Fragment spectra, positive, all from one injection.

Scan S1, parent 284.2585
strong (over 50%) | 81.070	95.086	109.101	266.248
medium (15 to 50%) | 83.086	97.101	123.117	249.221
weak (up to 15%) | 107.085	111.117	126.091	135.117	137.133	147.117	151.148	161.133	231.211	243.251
Ion formula C17H34NO2+; adduct and structure open. Confidence 0.99. tR 5.9 min.
Peak formulas, by exact mass: 81.070 C6H9+ | 83.086 C6H11+ | 95.086 C7H11+ | 97.101 C7H13+ | 107.085 C8H11+ | 109.101 C8H13+ | 111.117 C8H15+ | 123.117 C9H15+ | 126.091 C7H12NO+ | 135.117 C10H15+ | 137.133 C10H17+ | 147.117 C11H15+ | 151.148 C11H19+ | 231.211 C17H27+ (2 H2O + NH3 lost) | 249.221 C17H29O+ (H2O + NH3 lost) | 266.248 C17H32NO+ (H2O lost)

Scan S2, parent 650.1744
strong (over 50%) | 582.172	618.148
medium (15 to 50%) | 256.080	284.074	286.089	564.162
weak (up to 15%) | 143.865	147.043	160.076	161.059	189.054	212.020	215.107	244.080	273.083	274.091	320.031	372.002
No annotation. tR 6.0 min.

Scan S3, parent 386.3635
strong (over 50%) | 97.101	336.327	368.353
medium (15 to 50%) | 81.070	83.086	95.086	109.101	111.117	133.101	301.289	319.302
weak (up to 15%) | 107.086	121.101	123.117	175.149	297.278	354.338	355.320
Likely formula C23H47NO3 ([M+H]+, ion C23H48NO3+). Likely class: Fatty Acyls. Confidence 0.86. tR 6.2 min.
Peak formulas, by exact mass: 81.070 C6H9+ | 83.086 C6H11+ | 95.086 C7H11+ | 97.101 C7H13+ | 107.086 C8H11+ | 109.101 C8H13+ | 111.117 C8H15+ | 121.101 C9H13+ | 123.117 C9H15+ | 133.101 C10H13+ | 175.149 C13H19+ | 301.289 C22H37+ (CH11NO3 lost) | 336.327 C22H42NO+ (CH6O2 lost) | 354.338 C22H44NO2+ (CH4O lost) | 355.320 C22H43O3+ (CH5N lost) | 368.353 C23H46NO2+ (H2O lost)

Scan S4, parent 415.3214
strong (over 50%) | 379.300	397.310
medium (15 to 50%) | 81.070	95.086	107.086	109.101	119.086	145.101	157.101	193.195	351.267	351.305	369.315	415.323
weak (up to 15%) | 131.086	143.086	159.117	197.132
Ion formula C27H43O3+; adduct and structure open. Likely class: Steroids and steroid derivatives. Confidence 0.98. tR 6.3 min.
Peak formulas, by exact mass: 81.070 C6H9+ | 95.086 C7H11+ | 107.086 C8H11+ | 109.101 C8H13+ | 119.086 C9H11+ | 131.086 C10H11+ | 143.086 C11H11+ | 145.101 C11H13+ | 157.101 C12H13+ | 159.117 C12H15+ | 193.195 C14H25+ | 197.132 C15H17+ | 351.267 C25H35O+ (C2H8O2 lost) | 351.305 C26H39+ (CH2O2 + H2O lost) | 369.315 C26H41O+ (CH2O2 lost) | 379.300 C27H39O+ (2 H2O lost) | 397.310 C27H41O2+ (H2O lost) | 415.323 C27H43O3+ (precursor)

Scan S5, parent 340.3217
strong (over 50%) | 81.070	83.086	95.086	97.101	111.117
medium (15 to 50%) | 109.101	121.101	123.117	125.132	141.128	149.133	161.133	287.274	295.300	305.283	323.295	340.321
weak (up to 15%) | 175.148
Ion formula C21H42NO2+; adduct and structure open. Confidence 0.99. tR 6.4 min.
Peak formulas, by exact mass: 81.070 C6H9+ | 83.086 C6H11+ | 95.086 C7H11+ | 97.101 C7H13+ | 109.101 C8H13+ | 111.117 C8H15+ | 121.101 C9H13+ | 123.117 C9H15+ | 125.132 C9H17+ | 141.128 C9H17O+ | 149.133 C11H17+ | 161.133 C12H17+ | 175.148 C13H19+ | 287.274 C21H35+ (2 H2O + NH3 lost) | 295.300 C20H39O+ (CH3NO lost) | 305.283 C21H37O+ (H2O + NH3 lost) | 323.295 C21H39O2+ (NH3 lost) | 340.321 C21H42NO2+ (precursor)

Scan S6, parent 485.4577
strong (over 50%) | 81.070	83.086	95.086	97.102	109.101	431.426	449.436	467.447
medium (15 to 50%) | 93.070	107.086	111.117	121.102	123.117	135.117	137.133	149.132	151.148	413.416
Likely formula C30H60O4 ([M+H]+, ion C30H61O4+). Confidence 0.90. tR 6.5 min.
Ranked candidates for C30H60O4 [M+H]+: 2-[1,2,2-tris(2-hydroxyethyl)cyclodocosyl]ethanol, OCCC1(CCO)CCCCCCCCCCCCCCCCCCCCC1(CCO)CCO 0.20 | CC(O)CC(O)CCCCCCCCCCCCCCCCCCCCCCCCCC(=O)O (in silico) 0.04 | not listed 0.76
Peak formulas, by exact mass: 81.070 C6H9+ | 83.086 C6H11+ | 93.070 C7H9+ | 95.086 C7H11+ | 97.102 C7H13+ | 107.086 C8H11+ | 109.101 C8H13+ | 111.117 C8H15+ | 121.102 C9H13+ | 123.117 C9H15+ | 135.117 C10H15+ | 137.133 C10H17+ | 149.132 C11H17+ | 151.148 C11H19+ | 413.416 C30H53+ (H8O4 lost) | 431.426 C30H55O+ (3 H2O lost) | 449.436 C30H57O2+ (2 H2O lost) | 467.447 C30H59O3+ (H2O lost)

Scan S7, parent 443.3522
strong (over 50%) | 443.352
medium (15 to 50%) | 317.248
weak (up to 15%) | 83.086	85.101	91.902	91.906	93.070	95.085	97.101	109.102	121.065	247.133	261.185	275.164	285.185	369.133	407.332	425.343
Ion formula C29H47O3+; adduct and structure open. Confidence 1.00. tR 6.7 min.
Peak formulas, by exact mass: 83.086 C6H11+ | 85.101 C6H13+ | 93.070 C7H9+ | 95.085 C7H11+ | 97.101 C7H13+ | 109.102 C8H13+ | 121.065 C8H9O+ | 247.133 C15H19O3+ | 261.185 C17H25O2+ | 275.164 C17H23O3+ | 285.185 C19H25O2+ | 317.248 C21H33O2+ | 407.332 C29H43O+ (2 H2O lost) | 425.343 C29H45O2+ (H2O lost) | 443.352 C29H47O3+ (precursor)

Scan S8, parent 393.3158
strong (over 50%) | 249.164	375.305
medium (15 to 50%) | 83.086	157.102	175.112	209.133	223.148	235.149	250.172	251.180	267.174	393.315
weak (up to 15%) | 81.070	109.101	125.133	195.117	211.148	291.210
Ion formula C28H41O+; adduct and structure open. Confidence 0.99. tR 6.7 min.
Peak formulas, by exact mass: 81.070 C6H9+ | 83.086 C6H11+ | 109.101 C8H13+ | 125.133 C9H17+ | 157.102 C12H13+ | 175.112 C12H15O+ | 195.117 C15H15+ | 209.133 C16H17+ | 211.148 C16H19+ | 223.148 C17H19+ | 235.149 C18H19+ | 249.164 C19H21+ | 250.172 C19H22+• | 251.180 C19H23+ | 267.174 C19H23O+ | 291.210 C22H27+ | 375.305 C28H39+ (H2O lost) | 393.315 C28H41O+ (precursor)

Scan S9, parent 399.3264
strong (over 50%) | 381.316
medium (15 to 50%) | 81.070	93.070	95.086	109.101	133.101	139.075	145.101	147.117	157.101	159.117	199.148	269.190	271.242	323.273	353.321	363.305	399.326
Ion formula C27H43O2+; adduct and structure open. Likely class: Steroids and steroid derivatives. Confidence 0.97. tR 6.8 min.
Peak formulas, by exact mass: 81.070 C6H9+ | 93.070 C7H9+ | 95.086 C7H11+ | 109.101 C8H13+ | 133.101 C10H13+ | 139.075 C8H11O2+ | 145.101 C11H13+ | 147.117 C11H15+ | 157.101 C12H13+ | 159.117 C12H15+ | 199.148 C15H19+ | 269.190 C19H25O+ | 271.242 C20H31+ | 323.273 C24H35+ (C3H8O2 lost) | 353.321 C26H41+ (CH2O2 lost) | 363.305 C27H39+ (2 H2O lost) | 381.316 C27H41O+ (H2O lost) | 399.326 C27H43O2+ (precursor)

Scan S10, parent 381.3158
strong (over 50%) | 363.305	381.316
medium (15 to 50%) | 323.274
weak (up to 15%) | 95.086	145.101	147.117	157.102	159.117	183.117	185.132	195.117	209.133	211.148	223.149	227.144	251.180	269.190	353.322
Ion formula C27H41O+; adduct and structure open. Likely class: Steroids and steroid derivatives. Confidence 1.00. May be an in-source fragment of S9. tR 6.8 min.
Peak formulas, by exact mass: 95.086 C7H11+ | 145.101 C11H13+ | 147.117 C11H15+ | 157.102 C12H13+ | 159.117 C12H15+ | 183.117 C14H15+ | 185.132 C14H17+ | 195.117 C15H15+ | 209.133 C16H17+ | 211.148 C16H19+ | 223.149 C17H19+ | 251.180 C19H23+ | 269.190 C19H25O+ | 323.274 C24H35+ (C3H6O lost) | 353.322 C26H41+ (CO lost) | 363.305 C27H39+ (H2O lost) | 381.316 C27H41O+ (precursor)

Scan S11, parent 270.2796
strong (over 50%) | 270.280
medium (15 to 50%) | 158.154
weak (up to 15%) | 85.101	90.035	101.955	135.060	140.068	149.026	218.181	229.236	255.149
Ion formula C17H36NO+; adduct and structure open. Confidence 0.98. tR 6.9 min.
Peak formulas, by exact mass: 85.101 C6H13+ | 158.154 C9H20NO+ | 270.280 C17H36NO+ (precursor)

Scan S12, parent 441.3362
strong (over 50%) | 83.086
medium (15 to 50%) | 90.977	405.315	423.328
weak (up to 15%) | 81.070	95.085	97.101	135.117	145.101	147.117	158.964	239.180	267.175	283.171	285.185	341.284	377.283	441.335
Ion formula C29H45O3+; adduct and structure open. Likely class: Steroids and steroid derivatives. Confidence 0.92. tR 6.9 min.
Peak formulas, by exact mass: 81.070 C6H9+ | 83.086 C6H11+ | 95.085 C7H11+ | 97.101 C7H13+ | 135.117 C10H15+ | 145.101 C11H13+ | 147.117 C11H15+ | 239.180 C18H23+ | 267.175 C19H23O+ | 285.185 C19H25O2+ | 341.284 C24H37O+ | 377.283 C27H37O+ (C2H8O2 lost) | 405.315 C29H41O+ (2 H2O lost) | 441.335 C29H45O3+ (precursor)

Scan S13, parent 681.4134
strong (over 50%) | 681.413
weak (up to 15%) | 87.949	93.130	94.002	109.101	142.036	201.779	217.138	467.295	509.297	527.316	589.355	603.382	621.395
Likely formula C42H58O6 ([M+Na]+, ion C42H58NaO6+). Likely class: Prenol lipids. Confidence 0.95. tR 7.0 min.
Ranked candidates for C42H58O6 [M+Na]+: Fucoxanthin, CC(=O)OC1CC(C)(C)C(=C=CC(C)=CC=CC(C)=CC=CC=C(C)C=CC=C(C)C(=O)CC23OC2(C)CC(O)CC3(C)C)C(C)(O)C1 0.30 | not listed 0.70
Peak formulas, by exact mass: 109.101 C8H13+ | 467.295 C33H39O2+ | 621.395 C42H53O4+ (H5NaO2 lost) | 681.413 C42H58NaO6+ (precursor)

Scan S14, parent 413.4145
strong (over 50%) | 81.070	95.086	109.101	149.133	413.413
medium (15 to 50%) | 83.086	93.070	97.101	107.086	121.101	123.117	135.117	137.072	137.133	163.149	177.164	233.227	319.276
Ion formula C30H53+; adduct and structure open. Confidence 0.94. tR 7.0 min.
Peak formulas, by exact mass: 81.070 C6H9+ | 83.086 C6H11+ | 93.070 C7H9+ | 95.086 C7H11+ | 97.101 C7H13+ | 107.086 C8H11+ | 109.101 C8H13+ | 121.101 C9H13+ | 123.117 C9H15+ | 135.117 C10H15+ | 137.133 C10H17+ | 149.133 C11H17+ | 163.149 C12H19+ | 177.164 C13H21+ | 233.227 C17H29+ | 413.413 C30H53+ (precursor)

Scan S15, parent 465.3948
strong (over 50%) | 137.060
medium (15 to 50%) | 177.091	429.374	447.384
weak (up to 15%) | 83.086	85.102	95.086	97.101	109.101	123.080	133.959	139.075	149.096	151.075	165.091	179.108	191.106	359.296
Best ion formula, uncertain: C29H53O4+. Confidence 0.79. tR 7.0 min.
Peak formulas, by exact mass: 83.086 C6H11+ | 85.102 C6H13+ | 95.086 C7H11+ | 97.101 C7H13+ | 109.101 C8H13+ | 123.080 C8H11O+ | 137.060 C8H9O2+ | 139.075 C8H11O2+ | 149.096 C10H13O+ | 151.075 C9H11O2+ | 165.091 C10H13O2+ | 177.091 C11H13O2+ | 179.108 C11H15O2+ | 191.106 C12H15O2+ | 429.374 C29H49O2+ (2 H2O lost) | 447.384 C29H51O3+ (H2O lost)

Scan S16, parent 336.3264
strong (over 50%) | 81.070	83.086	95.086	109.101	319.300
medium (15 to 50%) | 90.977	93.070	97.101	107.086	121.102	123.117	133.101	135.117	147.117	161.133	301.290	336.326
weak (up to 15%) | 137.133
Ion formula C22H42NO+; adduct and structure open. Confidence 0.99. tR 7.0 min.
Peak formulas, by exact mass: 81.070 C6H9+ | 83.086 C6H11+ | 93.070 C7H9+ | 95.086 C7H11+ | 97.101 C7H13+ | 107.086 C8H11+ | 109.101 C8H13+ | 121.102 C9H13+ | 123.117 C9H15+ | 133.101 C10H13+ | 135.117 C10H15+ | 137.133 C10H17+ | 147.117 C11H15+ | 161.133 C12H17+ | 301.290 C22H37+ (H2O + NH3 lost) | 319.300 C22H39O+ (NH3 lost) | 336.326 C22H42NO+ (precursor)

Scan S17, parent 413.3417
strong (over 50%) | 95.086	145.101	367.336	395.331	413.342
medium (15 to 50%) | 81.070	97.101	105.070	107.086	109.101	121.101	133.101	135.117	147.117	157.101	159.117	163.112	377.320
Ion formula C28H45O2+; adduct and structure open. Confidence 1.00. tR 7.1 min.
Ranked candidates for C28H44O2 [M+H]+: 1alpha-hydroxyvitamin D2, C=C1C(=CC=C2CCCC3(C)C2CCC3C(C)C=CC(C)C(C)C)CC(O)CC1O 0.06 | 3beta-hydroxyergosta-8,24(28)-dien-7-one, C=C(CCC(C)C1CCC2C3=C(CCC21C)C1(C)CCC(O)CC1CC3=O)C(C)C 0.05 | not listed 0.89
Peak formulas, by exact mass: 81.070 C6H9+ | 95.086 C7H11+ | 97.101 C7H13+ | 105.070 C8H9+ | 107.086 C8H11+ | 109.101 C8H13+ | 121.101 C9H13+ | 133.101 C10H13+ | 135.117 C10H15+ | 145.101 C11H13+ | 147.117 C11H15+ | 157.101 C12H13+ | 159.117 C12H15+ | 163.112 C11H15O+ | 367.336 C27H43+ (CH2O2 lost) | 377.320 C28H41+ (2 H2O lost) | 395.331 C28H43O+ (H2O lost) | 413.342 C28H45O2+ (precursor)

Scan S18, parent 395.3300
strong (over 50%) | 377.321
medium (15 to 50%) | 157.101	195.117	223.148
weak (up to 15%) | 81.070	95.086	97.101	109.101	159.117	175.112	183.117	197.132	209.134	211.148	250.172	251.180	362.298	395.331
Ion formula C28H43O+; adduct and structure open. Likely class: Steroids and steroid derivatives. Confidence 0.99. tR 7.1 min.
Peak formulas, by exact mass: 81.070 C6H9+ | 95.086 C7H11+ | 97.101 C7H13+ | 109.101 C8H13+ | 157.101 C12H13+ | 159.117 C12H15+ | 175.112 C12H15O+ | 183.117 C14H15+ | 195.117 C15H15+ | 197.132 C15H17+ | 209.134 C16H17+ | 211.148 C16H19+ | 223.148 C17H19+ | 251.180 C19H23+ | 377.321 C28H41+ (H2O lost) | 395.331 C28H43O+ (precursor)

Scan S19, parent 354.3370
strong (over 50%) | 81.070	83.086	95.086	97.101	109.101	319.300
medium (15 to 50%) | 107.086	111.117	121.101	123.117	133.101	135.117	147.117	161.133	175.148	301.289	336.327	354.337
Ion formula C22H44NO2+; adduct and structure open. Confidence 0.96. tR 7.1 min.
Peak formulas, by exact mass: 81.070 C6H9+ | 83.086 C6H11+ | 95.086 C7H11+ | 97.101 C7H13+ | 107.086 C8H11+ | 109.101 C8H13+ | 111.117 C8H15+ | 121.101 C9H13+ | 123.117 C9H15+ | 133.101 C10H13+ | 135.117 C10H15+ | 147.117 C11H15+ | 161.133 C12H17+ | 175.148 C13H19+ | 301.289 C22H37+ (2 H2O + NH3 lost) | 319.300 C22H39O+ (H2O + NH3 lost) | 336.327 C22H42NO+ (H2O lost) | 354.337 C22H44NO2+ (precursor)

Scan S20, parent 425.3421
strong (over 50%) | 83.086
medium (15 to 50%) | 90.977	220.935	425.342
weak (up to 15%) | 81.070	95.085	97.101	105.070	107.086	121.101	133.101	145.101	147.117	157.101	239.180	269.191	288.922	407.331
Ion formula C29H45O2+; adduct and structure open. Likely class: Steroids and steroid derivatives. Confidence 0.99. tR 7.3 min.
Peak formulas, by exact mass: 81.070 C6H9+ | 83.086 C6H11+ | 95.085 C7H11+ | 97.101 C7H13+ | 105.070 C8H9+ | 107.086 C8H11+ | 121.101 C9H13+ | 133.101 C10H13+ | 145.101 C11H13+ | 147.117 C11H15+ | 157.101 C12H13+ | 239.180 C18H23+ | 269.191 C19H25O+ | 407.331 C29H43O+ (H2O lost) | 425.342 C29H45O2+ (precursor)

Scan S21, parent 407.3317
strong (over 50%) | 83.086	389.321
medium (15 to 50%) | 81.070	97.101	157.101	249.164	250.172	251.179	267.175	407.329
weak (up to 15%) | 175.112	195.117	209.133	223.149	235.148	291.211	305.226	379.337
Ion formula C29H43O+; adduct and structure open. Likely class: Steroids and steroid derivatives. Confidence 1.00. tR 7.3 min.
Peak formulas, by exact mass: 81.070 C6H9+ | 83.086 C6H11+ | 97.101 C7H13+ | 157.101 C12H13+ | 175.112 C12H15O+ | 195.117 C15H15+ | 209.133 C16H17+ | 223.149 C17H19+ | 235.148 C18H19+ | 249.164 C19H21+ | 250.172 C19H22+• | 251.179 C19H23+ | 267.175 C19H23O+ | 291.211 C22H27+ | 305.226 C23H29+ | 379.337 C28H43+ (CO lost) | 389.321 C29H41+ (H2O lost) | 407.329 C29H43O+ (precursor)

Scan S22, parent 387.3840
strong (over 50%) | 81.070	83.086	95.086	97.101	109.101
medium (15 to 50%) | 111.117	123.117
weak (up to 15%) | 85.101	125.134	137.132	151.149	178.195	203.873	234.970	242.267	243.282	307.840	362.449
Likely formula C24H50O3 ([M+H]+, ion C24H51O3+). Likely class: Fatty Acyls. Confidence 0.98. tR 7.5 min.
Peak formulas, by exact mass: 81.070 C6H9+ | 83.086 C6H11+ | 85.101 C6H13+ | 95.086 C7H11+ | 97.101 C7H13+ | 109.101 C8H13+ | 111.117 C8H15+ | 123.117 C9H15+ | 125.134 C9H17+ | 137.132 C10H17+ | 151.149 C11H19+

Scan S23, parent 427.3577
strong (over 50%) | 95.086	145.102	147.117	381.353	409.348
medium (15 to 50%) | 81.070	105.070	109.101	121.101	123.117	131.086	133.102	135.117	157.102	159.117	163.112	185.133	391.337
Ion formula C29H47O2+; adduct and structure open. Confidence 0.99. tR 7.6 min.
Peak formulas, by exact mass: 81.070 C6H9+ | 95.086 C7H11+ | 105.070 C8H9+ | 109.101 C8H13+ | 121.101 C9H13+ | 123.117 C9H15+ | 131.086 C10H11+ | 133.102 C10H13+ | 135.117 C10H15+ | 145.102 C11H13+ | 147.117 C11H15+ | 157.102 C12H13+ | 159.117 C12H15+ | 163.112 C11H15O+ | 185.133 C14H17+ | 381.353 C28H45+ (CH2O2 lost) | 391.337 C29H43+ (2 H2O lost) | 409.348 C29H45O+ (H2O lost)

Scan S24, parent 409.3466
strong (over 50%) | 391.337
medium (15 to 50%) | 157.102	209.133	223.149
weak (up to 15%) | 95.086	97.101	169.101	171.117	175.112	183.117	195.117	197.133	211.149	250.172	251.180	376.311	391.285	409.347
Ion formula C29H45O+; adduct and structure open. Likely class: Steroids and steroid derivatives. Confidence 1.00. Co-elutes with S23, which gives this ion as a fragment: possibly formed in the source. tR 7.6 min.
Peak formulas, by exact mass: 95.086 C7H11+ | 97.101 C7H13+ | 157.102 C12H13+ | 169.101 C13H13+ | 171.117 C13H15+ | 175.112 C12H15O+ | 183.117 C14H15+ | 195.117 C15H15+ | 197.133 C15H17+ | 209.133 C16H17+ | 211.149 C16H19+ | 223.149 C17H19+ | 251.180 C19H23+ | 391.337 C29H43+ (H2O lost) | 409.347 C29H45O+ (precursor)

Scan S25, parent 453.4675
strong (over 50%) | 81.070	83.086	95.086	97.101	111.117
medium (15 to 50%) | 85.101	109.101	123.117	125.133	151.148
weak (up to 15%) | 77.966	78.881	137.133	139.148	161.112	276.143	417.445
Best ion formula, uncertain: C30H61O2+. Confidence 0.83. tR 8.5 min.
Ranked candidates for C30H60O2 [M+H]+: triacont-15-ene-1,30-diol, OCCCCCCCCCCCCCCC=CCCCCCCCCCCCCCCO 0.05 | 23-hydroxytriacontan-6-one, CCCCCCCC(O)CCCCCCCCCCCCCCCCC(=O)CCCCC 0.03 | 23-hydroxytriacontan-2-one, CCCCCCCC(O)CCCCCCCCCCCCCCCCCCCCC(C)=O 0.03 | not listed 0.89
Peak formulas, by exact mass: 81.070 C6H9+ | 83.086 C6H11+ | 85.101 C6H13+ | 95.086 C7H11+ | 97.101 C7H13+ | 109.101 C8H13+ | 111.117 C8H15+ | 123.117 C9H15+ | 125.133 C9H17+ | 137.133 C10H17+ | 139.148 C10H19+ | 151.148 C11H19+ | 417.445 C30H57+ (2 H2O lost)

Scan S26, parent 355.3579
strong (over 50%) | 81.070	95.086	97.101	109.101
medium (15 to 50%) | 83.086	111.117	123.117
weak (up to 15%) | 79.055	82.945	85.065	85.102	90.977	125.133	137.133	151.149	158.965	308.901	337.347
Likely formula C23H46O2 ([M+H]+, ion C23H47O2+). Confidence 0.84. tR 8.8 min.
Peak formulas, by exact mass: 79.055 C6H7+ | 81.070 C6H9+ | 83.086 C6H11+ | 85.102 C6H13+ | 95.086 C7H11+ | 97.101 C7H13+ | 109.101 C8H13+ | 111.117 C8H15+ | 123.117 C9H15+ | 125.133 C9H17+ | 137.133 C10H17+ | 151.149 C11H19+ | 337.347 C23H45O+ (H2O lost)

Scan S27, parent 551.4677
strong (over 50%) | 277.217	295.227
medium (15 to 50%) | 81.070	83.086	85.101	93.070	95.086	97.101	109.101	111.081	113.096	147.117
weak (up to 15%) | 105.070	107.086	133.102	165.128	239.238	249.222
Best ion formula, uncertain: C34H63O5+. Confidence 0.71. tR 9.2 min.
Peak formulas, by exact mass: 81.070 C6H9+ | 83.086 C6H11+ | 85.101 C6H13+ | 93.070 C7H9+ | 95.086 C7H11+ | 97.101 C7H13+ | 105.070 C8H9+ | 107.086 C8H11+ | 109.101 C8H13+ | 111.081 C7H11O+ | 113.096 C7H13O+ | 133.102 C10H13+ | 147.117 C11H15+ | 165.128 C11H17O+ | 239.238 C16H31O+ | 249.222 C17H29O+ | 277.217 C18H29O2+ | 295.227 C18H31O3+

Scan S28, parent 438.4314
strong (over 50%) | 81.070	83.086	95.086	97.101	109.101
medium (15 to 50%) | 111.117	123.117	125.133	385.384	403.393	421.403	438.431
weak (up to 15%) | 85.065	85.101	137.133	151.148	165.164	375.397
Ion formula C28H56NO2+; adduct and structure open. Confidence 0.99. tR 10.0 min.
Peak formulas, by exact mass: 81.070 C6H9+ | 83.086 C6H11+ | 85.065 C5H9O+ | 85.101 C6H13+ | 95.086 C7H11+ | 97.101 C7H13+ | 109.101 C8H13+ | 111.117 C8H15+ | 123.117 C9H15+ | 125.133 C9H17+ | 137.133 C10H17+ | 151.148 C11H19+ | 165.164 C12H21+ | 385.384 C28H49+ (2 H2O + NH3 lost) | 403.393 C28H51O+ (H2O + NH3 lost) | 421.403 C28H53O2+ (NH3 lost) | 438.431 C28H56NO2+ (precursor)

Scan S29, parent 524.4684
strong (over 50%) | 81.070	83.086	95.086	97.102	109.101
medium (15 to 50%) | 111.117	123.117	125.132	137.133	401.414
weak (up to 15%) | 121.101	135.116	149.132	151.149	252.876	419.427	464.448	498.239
Precursor ion composition C32H62NO4+; no structure assigned. tR 10.3 min.
Peak formulas, by exact mass: 81.070 C6H9+ | 83.086 C6H11+ | 95.086 C7H11+ | 97.102 C7H13+ | 109.101 C8H13+ | 111.117 C8H15+ | 121.101 C9H13+ | 123.117 C9H15+ | 125.132 C9H17+ | 135.116 C10H15+ | 137.133 C10H17+ | 149.132 C11H17+ | 151.149 C11H19+ | 401.414 C29H53+ | 419.427 C29H55O+ | 464.448 C30H58NO2+ (C2H4O2 lost)

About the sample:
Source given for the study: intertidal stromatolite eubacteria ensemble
Acquired on: Q Exactive
Preparation in this study: Stromatolite extracts and Combiflash C18 fractions analysed by LC-MS/MS on a Q Exactive.
Sample: setting: intertidal pool
Project: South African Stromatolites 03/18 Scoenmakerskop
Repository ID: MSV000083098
